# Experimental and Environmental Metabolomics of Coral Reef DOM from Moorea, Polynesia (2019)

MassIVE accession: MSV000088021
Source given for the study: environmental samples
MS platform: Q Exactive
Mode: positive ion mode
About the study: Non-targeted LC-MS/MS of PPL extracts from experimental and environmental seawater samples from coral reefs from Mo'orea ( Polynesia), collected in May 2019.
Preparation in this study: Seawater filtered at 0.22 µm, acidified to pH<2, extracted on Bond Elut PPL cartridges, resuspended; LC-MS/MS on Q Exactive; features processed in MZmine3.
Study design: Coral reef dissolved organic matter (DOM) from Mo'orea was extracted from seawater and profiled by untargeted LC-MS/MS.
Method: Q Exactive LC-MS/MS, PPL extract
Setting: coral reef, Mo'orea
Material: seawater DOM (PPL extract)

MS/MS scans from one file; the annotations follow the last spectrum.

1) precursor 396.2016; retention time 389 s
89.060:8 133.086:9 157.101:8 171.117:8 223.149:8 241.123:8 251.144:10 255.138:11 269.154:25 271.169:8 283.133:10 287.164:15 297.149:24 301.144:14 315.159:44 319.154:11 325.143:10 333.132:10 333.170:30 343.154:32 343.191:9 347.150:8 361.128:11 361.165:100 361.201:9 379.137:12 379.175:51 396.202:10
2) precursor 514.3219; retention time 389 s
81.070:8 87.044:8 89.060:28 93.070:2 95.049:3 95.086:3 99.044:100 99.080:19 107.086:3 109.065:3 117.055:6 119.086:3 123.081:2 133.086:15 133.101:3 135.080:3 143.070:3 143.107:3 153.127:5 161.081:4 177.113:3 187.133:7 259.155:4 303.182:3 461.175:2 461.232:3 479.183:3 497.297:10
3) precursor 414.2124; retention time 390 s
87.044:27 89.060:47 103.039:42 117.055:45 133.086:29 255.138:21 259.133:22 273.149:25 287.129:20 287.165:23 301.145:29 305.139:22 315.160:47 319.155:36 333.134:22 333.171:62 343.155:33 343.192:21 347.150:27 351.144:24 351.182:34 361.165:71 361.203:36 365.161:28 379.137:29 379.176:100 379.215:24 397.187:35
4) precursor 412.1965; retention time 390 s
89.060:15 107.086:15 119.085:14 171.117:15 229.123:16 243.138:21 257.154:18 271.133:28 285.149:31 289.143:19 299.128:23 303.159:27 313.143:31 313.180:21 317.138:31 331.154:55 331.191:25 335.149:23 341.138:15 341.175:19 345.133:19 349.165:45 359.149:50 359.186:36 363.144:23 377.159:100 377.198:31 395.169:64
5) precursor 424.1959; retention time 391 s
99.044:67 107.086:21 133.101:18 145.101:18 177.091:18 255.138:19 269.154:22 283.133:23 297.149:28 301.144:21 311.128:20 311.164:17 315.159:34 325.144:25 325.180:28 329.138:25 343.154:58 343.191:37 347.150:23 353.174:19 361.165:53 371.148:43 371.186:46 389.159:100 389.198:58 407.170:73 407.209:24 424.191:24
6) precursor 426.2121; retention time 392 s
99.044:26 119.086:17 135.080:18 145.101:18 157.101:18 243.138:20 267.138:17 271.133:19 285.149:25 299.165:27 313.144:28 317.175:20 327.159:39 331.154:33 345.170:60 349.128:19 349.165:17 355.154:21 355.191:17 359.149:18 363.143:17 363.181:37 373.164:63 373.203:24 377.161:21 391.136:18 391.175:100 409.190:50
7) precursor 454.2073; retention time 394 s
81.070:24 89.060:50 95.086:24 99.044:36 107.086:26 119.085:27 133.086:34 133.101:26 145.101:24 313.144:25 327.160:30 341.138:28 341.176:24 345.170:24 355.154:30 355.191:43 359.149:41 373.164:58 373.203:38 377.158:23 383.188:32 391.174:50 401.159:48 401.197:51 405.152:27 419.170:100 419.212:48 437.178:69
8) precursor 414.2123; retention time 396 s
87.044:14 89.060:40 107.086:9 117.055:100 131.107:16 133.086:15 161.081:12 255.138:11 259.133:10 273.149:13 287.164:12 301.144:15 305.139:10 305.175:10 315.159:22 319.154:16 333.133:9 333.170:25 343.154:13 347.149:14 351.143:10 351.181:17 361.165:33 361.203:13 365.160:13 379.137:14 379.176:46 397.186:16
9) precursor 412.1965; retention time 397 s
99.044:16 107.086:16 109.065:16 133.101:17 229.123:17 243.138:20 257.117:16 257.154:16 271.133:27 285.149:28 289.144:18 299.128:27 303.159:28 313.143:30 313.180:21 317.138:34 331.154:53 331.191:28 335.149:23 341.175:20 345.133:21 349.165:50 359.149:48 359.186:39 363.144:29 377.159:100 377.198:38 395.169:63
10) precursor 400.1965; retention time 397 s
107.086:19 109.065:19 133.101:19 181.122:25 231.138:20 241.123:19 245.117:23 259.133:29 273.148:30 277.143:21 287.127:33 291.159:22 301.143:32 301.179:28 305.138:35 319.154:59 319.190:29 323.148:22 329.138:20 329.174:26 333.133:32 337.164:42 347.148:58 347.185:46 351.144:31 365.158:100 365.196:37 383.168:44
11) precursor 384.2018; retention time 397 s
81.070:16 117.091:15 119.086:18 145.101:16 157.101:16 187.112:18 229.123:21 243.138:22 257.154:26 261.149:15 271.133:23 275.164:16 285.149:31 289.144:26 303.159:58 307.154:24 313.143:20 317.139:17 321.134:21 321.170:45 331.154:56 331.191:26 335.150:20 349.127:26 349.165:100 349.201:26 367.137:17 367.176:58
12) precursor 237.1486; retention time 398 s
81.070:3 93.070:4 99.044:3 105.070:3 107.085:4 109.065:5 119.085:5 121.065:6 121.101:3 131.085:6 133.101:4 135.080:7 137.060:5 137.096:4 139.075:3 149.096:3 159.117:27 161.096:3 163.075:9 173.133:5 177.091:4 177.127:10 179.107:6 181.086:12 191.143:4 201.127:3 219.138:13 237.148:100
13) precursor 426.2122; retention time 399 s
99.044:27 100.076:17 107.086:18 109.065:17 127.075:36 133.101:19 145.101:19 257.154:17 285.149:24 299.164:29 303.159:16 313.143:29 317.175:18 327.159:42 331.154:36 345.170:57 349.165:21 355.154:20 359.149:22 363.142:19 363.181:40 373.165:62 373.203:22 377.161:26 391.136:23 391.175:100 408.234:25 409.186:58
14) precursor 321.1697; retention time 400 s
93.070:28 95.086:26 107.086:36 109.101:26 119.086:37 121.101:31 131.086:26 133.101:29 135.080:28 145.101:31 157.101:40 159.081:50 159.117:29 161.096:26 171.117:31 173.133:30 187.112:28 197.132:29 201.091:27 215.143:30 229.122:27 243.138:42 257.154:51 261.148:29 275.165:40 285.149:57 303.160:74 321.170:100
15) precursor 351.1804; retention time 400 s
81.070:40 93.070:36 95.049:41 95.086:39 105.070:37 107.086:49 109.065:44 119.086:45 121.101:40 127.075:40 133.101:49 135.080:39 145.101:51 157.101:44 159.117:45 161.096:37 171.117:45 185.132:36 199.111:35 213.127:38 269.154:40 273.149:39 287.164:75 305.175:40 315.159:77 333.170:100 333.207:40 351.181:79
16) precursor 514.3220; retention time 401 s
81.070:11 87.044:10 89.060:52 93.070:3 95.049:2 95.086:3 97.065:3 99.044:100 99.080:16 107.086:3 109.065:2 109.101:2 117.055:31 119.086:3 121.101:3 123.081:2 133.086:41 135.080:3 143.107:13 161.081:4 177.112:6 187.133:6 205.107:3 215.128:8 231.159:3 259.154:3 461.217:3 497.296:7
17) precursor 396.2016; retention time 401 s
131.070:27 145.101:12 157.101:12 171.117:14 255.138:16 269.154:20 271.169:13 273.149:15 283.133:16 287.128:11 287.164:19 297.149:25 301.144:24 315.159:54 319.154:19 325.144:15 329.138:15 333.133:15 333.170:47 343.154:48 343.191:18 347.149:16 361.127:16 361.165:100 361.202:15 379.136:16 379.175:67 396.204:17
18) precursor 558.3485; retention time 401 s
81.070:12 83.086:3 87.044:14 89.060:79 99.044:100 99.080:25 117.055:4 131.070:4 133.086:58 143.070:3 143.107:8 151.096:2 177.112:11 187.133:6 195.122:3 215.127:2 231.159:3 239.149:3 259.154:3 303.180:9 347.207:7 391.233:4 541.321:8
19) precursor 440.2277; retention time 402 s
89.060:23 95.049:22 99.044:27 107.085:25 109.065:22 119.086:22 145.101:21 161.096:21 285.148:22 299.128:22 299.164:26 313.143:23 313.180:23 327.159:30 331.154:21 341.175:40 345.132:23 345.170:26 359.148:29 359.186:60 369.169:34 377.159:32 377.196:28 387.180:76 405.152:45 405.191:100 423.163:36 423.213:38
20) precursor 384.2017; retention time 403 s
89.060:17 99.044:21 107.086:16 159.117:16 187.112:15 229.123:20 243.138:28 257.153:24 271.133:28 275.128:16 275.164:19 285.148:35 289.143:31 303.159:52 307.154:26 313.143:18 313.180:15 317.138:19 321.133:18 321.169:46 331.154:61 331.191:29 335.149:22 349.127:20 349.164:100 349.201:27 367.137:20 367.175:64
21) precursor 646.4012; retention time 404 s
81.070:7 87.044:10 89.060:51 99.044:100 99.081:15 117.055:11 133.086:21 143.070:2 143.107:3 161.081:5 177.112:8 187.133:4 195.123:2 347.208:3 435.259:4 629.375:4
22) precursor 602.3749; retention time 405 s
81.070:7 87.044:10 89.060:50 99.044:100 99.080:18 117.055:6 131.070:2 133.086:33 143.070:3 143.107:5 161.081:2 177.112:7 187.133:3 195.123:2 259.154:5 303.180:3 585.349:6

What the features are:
1 (396.2016): C20H30NO7+; most likely C20H26O7 as [M+NH4]+. No structure assigned.
Fragment ions: m/z 396.202 precursor; m/z 379.175 C20H27O7+ (NH3 lost); m/z 361.165 C20H25O6+ (H2O + NH3 lost); m/z 347.150 C19H23O6+ (CH7NO lost); m/z 343.154 C20H23O5+ (2 H2O + NH3 lost); m/z 333.170 C19H25O5+ (CH5NO2 lost); m/z 333.132 C18H21O6+ (C2H9NO lost); m/z 325.143 C20H21O4+ (H9NO3 lost); m/z 319.154 C18H23O5+ (C2H7NO2 lost); m/z 315.159 C19H23O4+ (CH7NO3 lost); m/z 301.144 C18H21O4+ (C2H9NO3 lost); m/z 297.149 C19H21O3+ (CH9NO4 lost); m/z 287.164 C18H23O3+ (C2H7NO4 lost); m/z 283.133 C18H19O3+ (C2H11NO4 lost); m/z 271.169 C18H23O2+ (C2H7NO5 lost); m/z 269.154 C18H21O2+ (C2H9NO5 lost); m/z 255.138 C17H19O2+ (C3H11NO5 lost); m/z 251.144 C18H19O+ (C2H11NO6 lost); m/z 223.149 C17H19+ (C3H11NO7 lost); m/z 171.117 C13H15+; m/z 157.101 C12H13+; m/z 133.086 C6H13O3+; m/z 89.060 C4H9O2+
2 (514.3219): C23H48NO11+; most likely C23H44O11 as [M+NH4]+. No structure assigned.
Fragment ions: m/z 497.297 C23H45O11+ (NH3 lost); m/z 259.155 C13H23O5+; m/z 187.133 C10H19O3+; m/z 153.127 C10H17O+; m/z 133.086 C6H13O3+; m/z 117.055 C5H9O3+; m/z 99.080 C6H11O+; m/z 99.044 C5H7O2+; m/z 89.060 C4H9O2+; m/z 87.044 C4H7O2+; m/z 81.070 C6H9+
3 (414.2124): C20H32NO8+; most likely C20H28O8 as [M+NH4]+. No structure assigned.
Fragment ions: m/z 397.187 C20H29O8+ (NH3 lost); m/z 379.176 C20H27O7+ (H2O + NH3 lost); m/z 361.165 C20H25O6+ (2 H2O + NH3 lost); m/z 351.144 C18H23O7+ (C2H9NO lost); m/z 347.150 C19H23O6+ (CH9NO2 lost); m/z 343.155 C20H23O5+ (H9NO3 lost); m/z 333.171 C19H25O5+ (CH7NO3 lost); m/z 333.134 C18H21O6+ (C2H11NO2 lost); m/z 315.160 C19H23O4+ (CH9NO4 lost); m/z 305.139 C17H21O5+ (C3H11NO3 lost); m/z 287.165 C18H23O3+ (C2H9NO5 lost); m/z 287.129 C17H19O4+ (C3H13NO4 lost); m/z 273.149 C17H21O3+ (C3H11NO5 lost); m/z 255.138 C17H19O2+ (C3H13NO6 lost); m/z 133.086 C6H13O3+; m/z 117.055 C5H9O3+; m/z 103.039 C4H7O3+; m/z 89.060 C4H9O2+; m/z 87.044 C4H7O2+
4 (412.1965): C20H30NO8+; most likely C20H26O8 as [M+NH4]+. No structure assigned.
Fragment ions: m/z 395.169 C20H27O8+ (NH3 lost); m/z 377.159 C20H25O7+ (H2O + NH3 lost); m/z 363.144 C19H23O7+ (CH7NO lost); m/z 359.149 C20H23O6+ (2 H2O + NH3 lost); m/z 349.165 C19H25O6+ (CH5NO2 lost); m/z 345.133 C19H21O6+ (CH9NO2 lost); m/z 341.138 C20H21O5+ (H9NO3 lost); m/z 335.149 C18H23O6+ (C2H7NO2 lost); m/z 331.154 C19H23O5+ (CH7NO3 lost); m/z 317.138 C18H21O5+ (C2H9NO3 lost); m/z 313.143 C19H21O4+ (CH9NO4 lost); m/z 303.159 C18H23O4+ (C2H7NO4 lost); m/z 299.128 C18H19O4+ (C2H11NO4 lost); m/z 289.143 C17H21O4+ (C3H9NO4 lost); m/z 285.149 C18H21O3+ (C2H9NO5 lost); m/z 271.133 C17H19O3+ (C3H11NO5 lost); m/z 257.154 C17H21O2+ (C3H9NO6 lost); m/z 243.138 C16H19O2+ (C4H11NO6 lost); m/z 229.123 C15H17O2+ (C5H13NO6 lost); m/z 171.117 C13H15+; m/z 119.085 C9H11+; m/z 107.086 C8H11+; m/z 89.060 C4H9O2+
5 (424.1959): C21H30NO8+; most likely C21H26O8 as [M+NH4]+. No structure assigned.
Fragment ions: m/z 407.170 C21H27O8+ (NH3 lost); m/z 389.159 C21H25O7+ (H2O + NH3 lost); m/z 371.148 C21H23O6+ (2 H2O + NH3 lost); m/z 361.165 C20H25O6+ (CH5NO2 lost); m/z 343.154 C20H23O5+ (CH7NO3 lost); m/z 329.138 C19H21O5+ (C2H9NO3 lost); m/z 325.144 C20H21O4+ (CH9NO4 lost); m/z 315.159 C19H23O4+ (C2H7NO4 lost); m/z 311.164 C20H23O3+ (CH7NO5 lost); m/z 311.128 C19H19O4+ (C2H11NO4 lost); m/z 301.144 C18H21O4+ (C3H9NO4 lost); m/z 297.149 C19H21O3+ (C2H9NO5 lost); m/z 283.133 C18H19O3+ (C3H11NO5 lost); m/z 269.154 C18H21O2+ (C3H9NO6 lost); m/z 255.138 C17H19O2+ (C4H11NO6 lost); m/z 177.091 C11H13O2+; m/z 145.101 C11H13+; m/z 133.101 C10H13+; m/z 107.086 C8H11+; m/z 99.044 C5H7O2+
6 (426.2121): C21H32NO8+; most likely C21H28O8 as [M+NH4]+. No structure assigned.
Fragment ions: m/z 391.175 C21H27O7+ (H2O + NH3 lost); m/z 377.161 C20H25O7+ (CH7NO lost); m/z 373.164 C21H25O6+ (2 H2O + NH3 lost); m/z 363.181 C20H27O6+ (CH5NO2 lost); m/z 363.143 C19H23O7+ (C2H9NO lost); m/z 359.149 C20H23O6+ (CH9NO2 lost); m/z 355.154 C21H23O5+ (H9NO3 lost); m/z 349.165 C19H25O6+ (C2H7NO2 lost); m/z 349.128 C18H21O7+ (C3H11NO lost); m/z 345.170 C20H25O5+ (CH7NO3 lost); m/z 331.154 C19H23O5+ (C2H9NO3 lost); m/z 327.159 C20H23O4+ (CH9NO4 lost); m/z 317.175 C19H25O4+ (C2H7NO4 lost); m/z 313.144 C19H21O4+ (C2H11NO4 lost); m/z 299.165 C19H23O3+ (C2H9NO5 lost); m/z 285.149 C18H21O3+ (C3H11NO5 lost); m/z 267.138 C18H19O2+ (C3H13NO6 lost); m/z 243.138 C16H19O2+ (C5H13NO6 lost); m/z 157.101 C12H13+; m/z 145.101 C11H13+; m/z 135.080 C9H11O+; m/z 119.086 C9H11+; m/z 99.044 C5H7O2+
7 (454.2073): C22H32NO9+; most likely C22H28O9 as [M+NH4]+. No structure assigned.
Fragment ions: m/z 419.170 C22H27O8+ (H2O + NH3 lost); m/z 401.159 C22H25O7+ (2 H2O + NH3 lost); m/z 373.164 C21H25O6+ (CH7NO3 lost); m/z 359.149 C20H23O6+ (C2H9NO3 lost); m/z 355.154 C21H23O5+ (CH9NO4 lost); m/z 345.170 C20H25O5+ (C2H7NO4 lost); m/z 341.176 C21H25O4+ (CH7NO5 lost); m/z 341.138 C20H21O5+ (C2H11NO4 lost); m/z 327.160 C20H23O4+ (C2H9NO5 lost); m/z 313.144 C19H21O4+ (C3H11NO5 lost); m/z 145.101 C11H13+; m/z 133.101 C10H13+; m/z 133.086 C6H13O3+; m/z 119.085 C9H11+; m/z 107.086 C8H11+; m/z 99.044 C5H7O2+; m/z 95.086 C7H11+; m/z 89.060 C4H9O2+; m/z 81.070 C6H9+
8 (414.2123): C20H32NO8+; most likely C20H28O8 as [M+NH4]+. No structure assigned.
Fragment ions: m/z 397.186 C20H29O8+ (NH3 lost); m/z 379.176 C20H27O7+ (H2O + NH3 lost); m/z 365.160 C19H25O7+ (CH7NO lost); m/z 361.165 C20H25O6+ (2 H2O + NH3 lost); m/z 351.181 C19H27O6+ (CH5NO2 lost); m/z 351.143 C18H23O7+ (C2H9NO lost); m/z 347.149 C19H23O6+ (CH9NO2 lost); m/z 343.154 C20H23O5+ (H9NO3 lost); m/z 333.170 C19H25O5+ (CH7NO3 lost); m/z 333.133 C18H21O6+ (C2H11NO2 lost); m/z 319.154 C18H23O5+ (C2H9NO3 lost); m/z 315.159 C19H23O4+ (CH9NO4 lost); m/z 305.175 C18H25O4+ (C2H7NO4 lost); m/z 305.139 C17H21O5+ (C3H11NO3 lost); m/z 301.144 C18H21O4+ (C2H11NO4 lost); m/z 287.164 C18H23O3+ (C2H9NO5 lost); m/z 273.149 C17H21O3+ (C3H11NO5 lost); m/z 255.138 C17H19O2+ (C3H13NO6 lost); m/z 161.081 C7H13O4+; m/z 133.086 C6H13O3+; m/z 131.107 C7H15O2+; m/z 117.055 C5H9O3+; m/z 107.086 C8H11+; m/z 89.060 C4H9O2+; m/z 87.044 C4H7O2+
9 (412.1965): C20H30NO8+; most likely C20H26O8 as [M+NH4]+. No structure assigned.
Fragment ions: m/z 377.159 C20H25O7+ (H2O + NH3 lost); m/z 363.144 C19H23O7+ (CH7NO lost); m/z 359.149 C20H23O6+ (2 H2O + NH3 lost); m/z 349.165 C19H25O6+ (CH5NO2 lost); m/z 345.133 C19H21O6+ (CH9NO2 lost); m/z 335.149 C18H23O6+ (C2H7NO2 lost); m/z 331.154 C19H23O5+ (CH7NO3 lost); m/z 317.138 C18H21O5+ (C2H9NO3 lost); m/z 313.143 C19H21O4+ (CH9NO4 lost); m/z 303.159 C18H23O4+ (C2H7NO4 lost); m/z 299.128 C18H19O4+ (C2H11NO4 lost); m/z 289.144 C17H21O4+ (C3H9NO4 lost); m/z 285.149 C18H21O3+ (C2H9NO5 lost); m/z 271.133 C17H19O3+ (C3H11NO5 lost); m/z 257.154 C17H21O2+ (C3H9NO6 lost); m/z 243.138 C16H19O2+ (C4H11NO6 lost); m/z 229.123 C15H17O2+ (C5H13NO6 lost); m/z 133.101 C10H13+; m/z 109.065 C7H9O+; m/z 107.086 C8H11+; m/z 99.044 C5H7O2+
10 (400.1965): C19H30NO8+; most likely C19H26O8 as [M+NH4]+. No structure assigned.
Fragment ions: m/z 365.158 C19H25O7+ (H2O + NH3 lost); m/z 351.144 C18H23O7+ (CH7NO lost); m/z 337.164 C18H25O6+ (CH5NO2 lost); m/z 333.133 C18H21O6+ (CH9NO2 lost); m/z 329.138 C19H21O5+ (H9NO3 lost); m/z 323.148 C17H23O6+ (C2H7NO2 lost); m/z 319.154 C18H23O5+ (CH7NO3 lost); m/z 305.138 C17H21O5+ (C2H9NO3 lost); m/z 301.143 C18H21O4+ (CH9NO4 lost); m/z 291.159 C17H23O4+ (C2H7NO4 lost); m/z 287.127 C17H19O4+ (C2H11NO4 lost); m/z 277.143 C16H21O4+ (C3H9NO4 lost); m/z 273.148 C17H21O3+ (C2H9NO5 lost); m/z 259.133 C16H19O3+ (C3H11NO5 lost); m/z 241.123 C16H17O2+ (C3H13NO6 lost); m/z 231.138 C15H19O2+ (C4H11NO6 lost); m/z 181.122 C11H17O2+; m/z 133.101 C10H13+; m/z 109.065 C7H9O+; m/z 107.086 C8H11+
11 (384.2018): C19H30NO7+; most likely C19H26O7 as [M+NH4]+. No structure assigned.
Fragment ions: m/z 367.176 C19H27O7+ (NH3 lost); m/z 349.165 C19H25O6+ (H2O + NH3 lost); m/z 335.150 C18H23O6+ (CH7NO lost); m/z 331.154 C19H23O5+ (2 H2O + NH3 lost); m/z 321.170 C18H25O5+ (CH5NO2 lost); m/z 321.134 C17H21O6+ (C2H9NO lost); m/z 317.139 C18H21O5+ (CH9NO2 lost); m/z 313.143 C19H21O4+ (H9NO3 lost); m/z 307.154 C17H23O5+ (C2H7NO2 lost); m/z 303.159 C18H23O4+ (CH7NO3 lost); m/z 289.144 C17H21O4+ (C2H9NO3 lost); m/z 285.149 C18H21O3+ (CH9NO4 lost); m/z 275.164 C17H23O3+ (C2H7NO4 lost); m/z 271.133 C17H19O3+ (C2H11NO4 lost); m/z 261.149 C16H21O3+ (C3H9NO4 lost); m/z 257.154 C17H21O2+ (C2H9NO5 lost); m/z 243.138 C16H19O2+ (C3H11NO5 lost); m/z 187.112 C13H15O+ (C6H15NO6 lost); m/z 157.101 C12H13+; m/z 145.101 C11H13+; m/z 119.086 C9H11+; m/z 117.091 C6H13O2+; m/z 81.070 C6H9+
12 (237.1486): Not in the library, but it fragments like parthenolide (C=C1C(=O)OC2C1CCC(C)=CCCC1(C)OC21) offset by -12.0000 = -C. (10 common, 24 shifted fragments) That gives C14H20O3 ([M+H]+). The scaffold is a hypothesis.
Fragment ions: m/z 237.148 precursor; m/z 219.138 C14H19O2+ (H2O lost); m/z 201.127 C14H17O+ (2 H2O lost); m/z 191.143 C13H19O+ (CH2O2 lost); m/z 179.107 C11H15O2+ (C3H6O lost); m/z 177.127 C12H17O+ (C2H4O2 lost); m/z 177.091 C11H13O2+ (C3H8O lost); m/z 173.133 C13H17+ (CH2O2 + H2O lost); m/z 163.075 C10H11O2+ (C4H10O lost); m/z 161.096 C11H13O+ (C3H8O2 lost); m/z 159.117 C12H15+ (C2H6O3 lost); m/z 149.096 C10H13O+ (C4H8O2 lost); m/z 139.075 C8H11O2+ (C6H10O lost); m/z 137.060 C8H9O2+ (C6H12O lost); m/z 135.080 C9H11O+ (C5H10O2 lost); m/z 133.101 C10H13+ (C4H8O3 lost); m/z 131.085 C10H11+ (C4H10O3 lost); m/z 121.101 C9H13+ (C5H8O3 lost); m/z 121.065 C8H9O+ (C6H12O2 lost); m/z 119.085 C9H11+ (C5H10O3 lost); m/z 109.065 C7H9O+ (C7H12O2 lost); m/z 107.085 C8H11+ (C6H10O3 lost); m/z 105.070 C8H9+ (C6H12O3 lost); m/z 93.070 C7H9+ (C7H12O3 lost); m/z 81.070 C6H9+ (C8H12O3 lost)
13 (426.2122): C21H32NO8+; most likely C21H28O8 as [M+NH4]+. No structure assigned.
Fragment ions: m/z 409.186 C21H29O8+ (NH3 lost); m/z 391.175 C21H27O7+ (H2O + NH3 lost); m/z 377.161 C20H25O7+ (CH7NO lost); m/z 373.165 C21H25O6+ (2 H2O + NH3 lost); m/z 363.181 C20H27O6+ (CH5NO2 lost); m/z 359.149 C20H23O6+ (CH9NO2 lost); m/z 355.154 C21H23O5+ (H9NO3 lost); m/z 349.165 C19H25O6+ (C2H7NO2 lost); m/z 345.170 C20H25O5+ (CH7NO3 lost); m/z 331.154 C19H23O5+ (C2H9NO3 lost); m/z 327.159 C20H23O4+ (CH9NO4 lost); m/z 317.175 C19H25O4+ (C2H7NO4 lost); m/z 313.143 C19H21O4+ (C2H11NO4 lost); m/z 303.159 C18H23O4+ (C3H9NO4 lost); m/z 299.164 C19H23O3+ (C2H9NO5 lost); m/z 285.149 C18H21O3+ (C3H11NO5 lost); m/z 257.154 C17H21O2+ (C4H11NO6 lost); m/z 145.101 C11H13+; m/z 133.101 C10H13+; m/z 127.075 C7H11O2+; m/z 109.065 C7H9O+; m/z 107.086 C8H11+; m/z 99.044 C5H7O2+
14 (321.1697): Ion formula C18H25O5+; adduct and structure open.
Fragment ions: m/z 321.170 precursor; m/z 303.160 C18H23O4+ (H2O lost); m/z 285.149 C18H21O3+ (2 H2O lost); m/z 275.165 C17H23O3+ (CH2O2 lost); m/z 261.148 C16H21O3+ (C2H4O2 lost); m/z 257.154 C17H21O2+ (CH2O2 + H2O lost); m/z 243.138 C16H19O2+ (C2H6O3 lost); m/z 229.122 C15H17O2+ (C3H8O3 lost); m/z 215.143 C15H19O+ (C3H6O4 lost); m/z 201.091 C13H13O2+ (C5H12O3 lost); m/z 197.132 C15H17+ (C3H8O5 lost); m/z 187.112 C13H15O+ (C5H10O4 lost); m/z 173.133 C13H17+ (C5H8O5 lost); m/z 171.117 C13H15+ (C5H10O5 lost); m/z 161.096 C11H13O+ (C7H12O4 lost); m/z 159.117 C12H15+ (C6H10O5 lost); m/z 159.081 C11H11O+ (C7H14O4 lost); m/z 157.101 C12H13+ (C6H12O5 lost); m/z 145.101 C11H13+ (C7H12O5 lost); m/z 135.080 C9H11O+ (C9H14O4 lost); m/z 133.101 C10H13+ (C8H12O5 lost); m/z 131.086 C10H11+ (C8H14O5 lost); m/z 121.101 C9H13+; m/z 119.086 C9H11+; m/z 109.101 C8H13+; m/z 107.086 C8H11+; m/z 95.086 C7H11+; m/z 93.070 C7H9+
15 (351.1804): C19H27O6+; most likely C19H26O6 as [M+H]+. No structure assigned.
Fragment ions: m/z 351.181 precursor; m/z 333.170 C19H25O5+ (H2O lost); m/z 315.159 C19H23O4+ (2 H2O lost); m/z 305.175 C18H25O4+ (CH2O2 lost); m/z 287.164 C18H23O3+ (CH2O2 + H2O lost); m/z 273.149 C17H21O3+ (C2H6O3 lost); m/z 269.154 C18H21O2+ (CH6O4 lost); m/z 213.127 C15H17O+ (C4H10O5 lost); m/z 199.111 C14H15O+ (C5H12O5 lost); m/z 185.132 C14H17+ (C5H10O6 lost); m/z 171.117 C13H15+ (C6H12O6 lost); m/z 161.096 C11H13O+ (C8H14O5 lost); m/z 159.117 C12H15+ (C7H12O6 lost); m/z 157.101 C12H13+ (C7H14O6 lost); m/z 145.101 C11H13+; m/z 135.080 C9H11O+; m/z 133.101 C10H13+; m/z 127.075 C7H11O2+; m/z 121.101 C9H13+; m/z 119.086 C9H11+; m/z 109.065 C7H9O+; m/z 107.086 C8H11+; m/z 105.070 C8H9+; m/z 95.086 C7H11+; m/z 95.049 C6H7O+; m/z 93.070 C7H9+; m/z 81.070 C6H9+
16 (514.3220): C23H48NO11+; most likely C23H44O11 as [M+NH4]+. No structure assigned.
Fragment ions: m/z 497.296 C23H45O11+ (NH3 lost); m/z 215.128 C11H19O4+; m/z 187.133 C10H19O3+; m/z 177.112 C8H17O4+; m/z 161.081 C7H13O4+; m/z 143.107 C8H15O2+; m/z 133.086 C6H13O3+; m/z 117.055 C5H9O3+; m/z 99.080 C6H11O+; m/z 99.044 C5H7O2+; m/z 89.060 C4H9O2+; m/z 87.044 C4H7O2+; m/z 81.070 C6H9+
17 (396.2016): C20H30NO7+; most likely C20H26O7 as [M+NH4]+. No structure assigned.
Fragment ions: m/z 396.204 precursor; m/z 379.175 C20H27O7+ (NH3 lost); m/z 361.165 C20H25O6+ (H2O + NH3 lost); m/z 347.149 C19H23O6+ (CH7NO lost); m/z 343.154 C20H23O5+ (2 H2O + NH3 lost); m/z 333.170 C19H25O5+ (CH5NO2 lost); m/z 333.133 C18H21O6+ (C2H9NO lost); m/z 329.138 C19H21O5+ (CH9NO2 lost); m/z 325.144 C20H21O4+ (H9NO3 lost); m/z 319.154 C18H23O5+ (C2H7NO2 lost); m/z 315.159 C19H23O4+ (CH7NO3 lost); m/z 301.144 C18H21O4+ (C2H9NO3 lost); m/z 297.149 C19H21O3+ (CH9NO4 lost); m/z 287.164 C18H23O3+ (C2H7NO4 lost); m/z 287.128 C17H19O4+ (C3H11NO3 lost); m/z 283.133 C18H19O3+ (C2H11NO4 lost); m/z 273.149 C17H21O3+ (C3H9NO4 lost); m/z 271.169 C18H23O2+ (C2H7NO5 lost); m/z 269.154 C18H21O2+ (C2H9NO5 lost); m/z 255.138 C17H19O2+ (C3H11NO5 lost); m/z 171.117 C13H15+; m/z 157.101 C12H13+; m/z 145.101 C11H13+; m/z 131.070 C6H11O3+
18 (558.3485): C25H52NO12+; most likely C25H48O12 as [M+NH4]+. No structure assigned.
Fragment ions: m/z 541.321 C25H49O12+ (NH3 lost); m/z 303.180 C15H27O6+; m/z 187.133 C10H19O3+; m/z 177.112 C8H17O4+; m/z 143.107 C8H15O2+; m/z 133.086 C6H13O3+; m/z 117.055 C5H9O3+; m/z 99.080 C6H11O+; m/z 99.044 C5H7O2+; m/z 89.060 C4H9O2+; m/z 87.044 C4H7O2+; m/z 81.070 C6H9+
19 (440.2277): C22H34NO8+; most likely C22H30O8 as [M+NH4]+. No structure assigned.
Fragment ions: m/z 405.191 C22H29O7+ (H2O + NH3 lost); m/z 387.180 C22H27O6+ (2 H2O + NH3 lost); m/z 377.196 C21H29O6+ (CH5NO2 lost); m/z 377.159 C20H25O7+ (C2H9NO lost); m/z 369.169 C22H25O5+ (H9NO3 lost); m/z 359.186 C21H27O5+ (CH7NO3 lost); m/z 359.148 C20H23O6+ (C2H11NO2 lost); m/z 345.170 C20H25O5+ (C2H9NO3 lost); m/z 345.132 C19H21O6+ (C3H13NO2 lost); m/z 341.175 C21H25O4+ (CH9NO4 lost); m/z 331.154 C19H23O5+ (C3H11NO3 lost); m/z 327.159 C20H23O4+ (C2H11NO4 lost); m/z 313.180 C20H25O3+ (C2H9NO5 lost); m/z 313.143 C19H21O4+ (C3H13NO4 lost); m/z 299.164 C19H23O3+ (C3H11NO5 lost); m/z 161.096 C11H13O+; m/z 145.101 C11H13+; m/z 119.086 C9H11+; m/z 109.065 C7H9O+; m/z 107.085 C8H11+; m/z 99.044 C5H7O2+; m/z 95.049 C6H7O+; m/z 89.060 C4H9O2+
20 (384.2017): C19H30NO7+; most likely C19H26O7 as [M+NH4]+. No structure assigned.
Fragment ions: m/z 367.175 C19H27O7+ (NH3 lost); m/z 349.164 C19H25O6+ (H2O + NH3 lost); m/z 335.149 C18H23O6+ (CH7NO lost); m/z 331.154 C19H23O5+ (2 H2O + NH3 lost); m/z 321.169 C18H25O5+ (CH5NO2 lost); m/z 321.133 C17H21O6+ (C2H9NO lost); m/z 317.138 C18H21O5+ (CH9NO2 lost); m/z 313.143 C19H21O4+ (H9NO3 lost); m/z 307.154 C17H23O5+ (C2H7NO2 lost); m/z 303.159 C18H23O4+ (CH7NO3 lost); m/z 289.143 C17H21O4+ (C2H9NO3 lost); m/z 285.148 C18H21O3+ (CH9NO4 lost); m/z 275.164 C17H23O3+ (C2H7NO4 lost); m/z 275.128 C16H19O4+ (C3H11NO3 lost); m/z 271.133 C17H19O3+ (C2H11NO4 lost); m/z 257.153 C17H21O2+ (C2H9NO5 lost); m/z 243.138 C16H19O2+ (C3H11NO5 lost); m/z 187.112 C13H15O+ (C6H15NO6 lost); m/z 159.117 C12H15+; m/z 107.086 C8H11+; m/z 99.044 C5H7O2+; m/z 89.060 C4H9O2+
21 (646.4012): C29H60NO14+; most likely C29H56O14 as [M+NH4]+. No structure assigned. Likely class: Carboxylic acids and derivatives.
Ranked candidates for C29H56O14 [M+NH4]+: C#CCOCCOCCOCCOCCOCCOCCOCCOCCOCCOCCOCCOCCOCCO (0.21); other (0.79)
Fragment ions: m/z 177.112 C8H17O4+; m/z 161.081 C7H13O4+; m/z 133.086 C6H13O3+; m/z 117.055 C5H9O3+; m/z 99.081 C6H11O+; m/z 99.044 C5H7O2+; m/z 89.060 C4H9O2+; m/z 87.044 C4H7O2+; m/z 81.070 C6H9+
22 (602.3749): C27H56NO13+; most likely C27H52O13 as [M+NH4]+. No structure assigned.
Fragment ions: m/z 585.349 C27H53O13+ (NH3 lost); m/z 259.154 C13H23O5+; m/z 177.112 C8H17O4+; m/z 143.107 C8H15O2+; m/z 133.086 C6H13O3+; m/z 117.055 C5H9O3+; m/z 99.080 C6H11O+; m/z 99.044 C5H7O2+; m/z 89.060 C4H9O2+; m/z 87.044 C4H7O2+; m/z 81.070 C6H9+
